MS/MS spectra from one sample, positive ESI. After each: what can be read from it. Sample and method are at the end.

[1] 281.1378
57.0348  5
61.0295  3
69.0346  18
83.0494  4 C5H7O+
85.0285  6 C4H5O2+
91.0397  3
91.0543  8 C7H7+
105.0696  6 C8H9+
107.0852  32 C8H11+
111.0436  4 C6H7O2+
119.0853  7 C9H11+
129.0539  10 C6H9O3+
133.0641  34 C9H9O+
135.0800  100 C9H11O+
147.0646  14 C6H11O4+
281.1380  43 C15H21O5+ precursor
Composition C15H21O5+; not identified further. Elutes at 0.8 min.

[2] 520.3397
86.0969  1
104.1073  7 C5H14NO+
124.9994  2 C2H6O4P+
184.0728  33 C5H15NO4P+
258.1101  1
337.2733  1
461.2543  2
502.3280  11 C26H49NO6P+ loss of H2O
518.6666  1
520.3386  100 C26H51NO7P+ precursor
Lipid: LPC 18:2 (C26H50NO7P, [M+H]+). The chain is known only by its carbons and double bonds. Elutes at 1.5 min.

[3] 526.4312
89.0601  12
133.0855  25
177.1115  12
221.1376  3
239.1487  3
283.1750  3 C12H27O7+
327.2018  78 C14H31O8+
509.4047  15 C27H57O8+ loss of NH3
526.4324  100 C27H60NO8+ precursor
Ion C27H60NO8+, likely [M+NH4]+ of C27H56O8; structure open. Likely class: Organooxygen compounds. Elutes at 2.0 min.

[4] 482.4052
89.0602  13
104.1070  9
133.0854  23
177.1113  12
184.0723  5
195.1220  3
239.1486  4
283.1753  95 C12H27O7+
465.3788  24 C25H53O7+ loss of NH3
482.4026  100 C25H56NO7+ precursor
Ion C25H56NO7+, likely [M+NH4]+ of C25H52O7; structure open. Elutes at 2.0 min.
Ranked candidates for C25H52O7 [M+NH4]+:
CCCCCCCCCCCCCOCCOCCOCCOCCOCCOCCO 0.22
CCCCCCCCCCCC(C)OCCOCCOCCOCCOCCOCCO (in silico) 0.10
other 0.68

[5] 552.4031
88.1119  4 C5H14N+
104.1070  3 C5H14NO+
124.9995  2
166.0639  2
184.0726  54 C5H15NO4P+
220.1237  1
235.1459  4
286.0966  2
313.2682  3
331.1461  5
449.2628  5
478.3268  6 C24H49NO6P+ loss of C4H10O
496.3381  52 C24H51NO7P+ loss of C4H8
534.3947  3
552.4002  100 C28H59NO7P+ precursor
[M+H]+ of LPC 20:0, C28H58NO7P (rule-based lipid annotation). Branching and the place of the chain on the backbone are not determined. Elutes at 2.4 min.

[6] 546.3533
86.0969  2
104.1073  16 C5H14NO+
146.9807  8 C2H5NaO4P+
341.3031  12 C21H41O3+
443.2512  3 C21H41NaO6P+
487.2776  100 C23H45NaO7P+ loss of C3H9N
544.6006  2
546.3516  81 C26H54NNaO7P+ precursor
[M+Na]+ of LPC 18:0, C26H54NO7P; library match, given at the level the spectrum supports. The spectrum gives chain length, not branching or attachment site. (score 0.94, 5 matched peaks). Elutes at 2.5 min.

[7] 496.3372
83.0881  1
100.1133  1
104.1073  6 C5H14NO+
124.9993  2 C2H6O4P+
133.0863  4
184.0724  29 C5H15NO4P+
283.1779  5
329.2347  5 C21H31NO2+•
411.2423  2
414.2586  1
419.2487  2
419.3239  1
438.1907  2
478.3330  11
478.3900  1
479.3938  1
494.7678  1
496.3378  100 C24H51NO7P+ precursor
Level 3: LPC 16:0 | C24H50NO7P | [M+H]+. The spectrum gives chain length, not branching or attachment site. Elutes at 3.2 min.

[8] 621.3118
159.0797  1
213.1625  1
215.1420  4 C15H19O+
223.0514  10 C11H12O3P+
241.1942  2
243.1738  2
271.2050  9 C19H27O+
279.1140  12
297.1245  2
321.0287  1
335.1767  12
377.0908  2 C15H23O7P2+
397.0594  3 C17H19O7P2+
433.1531  7 C19H31O7P2+
453.1218  16 C21H27O7P2+
509.1843  40 C25H35O7P2+
565.2468  28 C29H43O7P2+ loss of C4H8
621.3085  100 C33H51O7P2+ precursor
Ion C33H51O7P2+, likely [M+H]+ of C33H50O7P2; structure open. Likely class: Benzene and substituted derivatives. Elutes at 4.6 min.
Ranked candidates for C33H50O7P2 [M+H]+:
CC(C)(C)c1ccc(OP2OCC3(CO2)COP(=O)(Oc2ccc(C(C)(C)C)cc2C(C)(C)C)OC3)c(C(C)(C)C)c1 0.30
CC(C)(C)c1ccc(OP2(=O)OCC3(CO2)COP(=O)(c2ccc(C(C)(C)C)cc2C(C)(C)C)OC3)c(C(C)(C)C)c1 (in silico) 0.04
other 0.66

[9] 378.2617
83.0858  9 C6H11+
100.1123  100 C6H14N+
214.9497  14
256.9653  10
257.9671  12
297.0127  3
361.0951  3
378.2619  37 C22H36NO4+ precursor
Ion C22H36NO4+, likely [M+H]+ of C22H35NO4; structure open. Likely class: Benzene and substituted derivatives. Elutes at 5.1 min.

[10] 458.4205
71.0888  1
85.1027  1
98.0963  2 C6H12N+
109.1040  1
156.1360  4
174.1473  12 C9H20NO2+
325.3095  15 C21H41O2+
398.2975  1
440.4118  1
441.3853  1
458.4196  100 C27H56NO4+ precursor
Ion C27H56NO4+, likely [M+H]+ of C27H55NO4; structure open. Likely class: Fatty Acyls. Elutes at 5.3 min.
Ranked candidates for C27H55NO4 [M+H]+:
CCCCCCCCCCCCCCCCCC(=O)OC(C)CN(CC(C)O)CC(C)O (in silico) 0.10
other 0.90

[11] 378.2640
83.0861  4 C6H11+
100.1126  100 C6H14N+
149.0219  4 C8H5O3+
214.9515  2
256.9676  8
257.9677  20
279.0929  10
378.2611  40 C22H36NO4+ precursor
Ion C22H36NO4+, likely [M+H]+ of C22H35NO4; structure open. Likely class: Benzene and substituted derivatives. Elutes at 5.5 min.

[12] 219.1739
91.0547  4 C7H7+
105.0702  5 C8H9+
117.0700  3 C9H9+
119.0853  13 C9H11+
121.1012  11 C9H13+ loss of C6H10O
128.0618  3
131.0851  5 C10H11+ loss of C5H12O
133.1010  15 C10H13+ loss of C5H10O
145.1005  8 C11H13+ loss of C4H10O
147.1162  4 C11H15+ loss of C4H8O
161.1319  9 C12H17+ loss of C3H6O
170.1085  4
173.0954  5
175.1471  5 C13H19+ loss of C2H4O
187.1111  6
188.1187  4
203.1427  73 C14H19O+ loss of CH4
219.1737  100 C15H23O+ precursor
Composition C15H23O+; not identified further. Elutes at 5.6 min.

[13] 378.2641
55.0571  5
83.0859  13 C6H11+
100.1118  100 C6H14N+
140.1426  2
214.9485  4
256.9615  12
257.9664  6
275.9777  6
276.0175  3
378.2638  57 C22H36NO4+ precursor
Ion C22H36NO4+, likely [M+H]+ of C22H35NO4; structure open. Elutes at 5.9 min.

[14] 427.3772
57.0704  7 C4H9+
69.0681  5
113.1347  4
121.1007  12 C9H13+
139.1124  26 C9H15O+
149.0956  4
185.1165  100 C10H17O3+
203.1287  19
262.9787  8
297.2383  18
315.2530  25 C18H35O4+
349.3434  4
367.3601  14
410.4062  4
427.3767  71 C26H51O4+ precursor
Ion C26H51O4+, likely [M+H]+ of C26H50O4; structure open. Likely class: Fatty Acyls. Elutes at 5.9 min.
Ranked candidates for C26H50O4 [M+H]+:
Dioctyl sebacate, CCCCCCCCOC(=O)CCCCCCCCC(=O)OCCCCCCCC 0.30
bis (2ethylhexyl) sebacate, CCCCC(CC)COC(=O)CCCCCCCCC(=O)OCC(CC)CCCC 0.14
bis(6-methylheptyl) decanedioate, CC(C)CCCCCOC(=O)CCCCCCCCC(=O)OCCCCCC(C)C 0.04
other 0.52

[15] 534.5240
252.2678  11 C17H34N+
264.2682  100 C18H34N+
270.2784  2
282.2787  16 C18H36NO+
504.5128  5 C34H66NO+ loss of CH2O
516.5135  12 C35H66NO+ loss of H2O
534.5238  70 C35H68NO2+ precursor
Composition C35H68NO2+; not identified further. Likely class: Sphingolipids. Elutes at 7.1 min.

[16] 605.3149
159.0800  6 C11H11O+
193.0408  5
213.1633  8 C16H21+
215.1427  17 C15H19O+
223.0514  23 C11H12O3P+
241.0622  9
243.1741  9 C17H23O+
271.2054  41 C19H27O+
279.1139  54
297.1251  15
335.1768  56 C19H28O3P+
343.0861  11
361.0965  6
399.1484  4
437.1277  6
493.1906  13
549.2531  20
605.3147  100 C33H51O6P2+ precursor
Formula C33H50O6P2, ion [M+H]+. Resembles Bis (2,4-di-tert-butylphenyl) pentaerythritol diphosphite (CC(C)(C)c1ccc(OP2OCC3(CO2)COP(Oc2ccc(C(C)(C)C)cc2C(C)(C)C)OC3)c(C(C)(C)C)c1) but not peak for peak; possibly an isomer. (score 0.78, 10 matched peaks). Elutes at 7.3 min.

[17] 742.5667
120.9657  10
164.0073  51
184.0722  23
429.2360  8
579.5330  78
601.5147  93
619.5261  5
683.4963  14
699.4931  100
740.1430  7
No annotation. Elutes at 7.3 min.

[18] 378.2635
83.0849  12 C6H11+
100.1118  100 C6H14N+
256.9605  8
257.9651  16
258.0045  3
297.0057  4
378.2666  28 C22H36NO4+ precursor
Ion C22H36NO4+, likely [M+H]+ of C22H35NO4; structure open. Likely class: Benzene and substituted derivatives. Elutes at 8.1 min.

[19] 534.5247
252.2670  4 C17H34N+
264.2669  43 C18H34N+
270.2765  1
282.2790  6 C18H36NO+
294.2769  4 C19H36NO+
504.5068  1
516.5102  20 C35H66NO+ loss of H2O
532.8306  1
534.5227  100 C35H68NO2+ precursor
Head-group and chain ions give ceramide: Cer 18:1;O2/17:0, C35H69NO3, [M+H-H2O]+. Double-bond positions are not determined. Elutes at 8.5 min.

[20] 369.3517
81.0706  3 C6H9+
95.0855  3 C7H11+
109.1012  4 C8H13+
119.0848  3 C9H11+
121.1006  3 C9H13+
133.1004  4 C10H13+
135.1159  8 C10H15+
147.1159  15 C11H15+
149.1314  5 C11H17+
161.1314  13 C12H17+
175.1470  6 C13H19+
189.1625  3 C14H21+
215.1781  4 C16H23+
243.2093  4 C18H27+
257.2249  3 C19H29+
259.2413  4 C19H31+
287.2718  3 C21H35+ loss of C6H10
369.3509  100 C27H45+ precursor
Composition C27H45+; not identified further. Likely class: Steroids and steroid derivatives. Elutes at 9.0 min.

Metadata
Source: Ovis aries
Material: plasma
Treatment: gestational BPA
Dose: high
Dataset: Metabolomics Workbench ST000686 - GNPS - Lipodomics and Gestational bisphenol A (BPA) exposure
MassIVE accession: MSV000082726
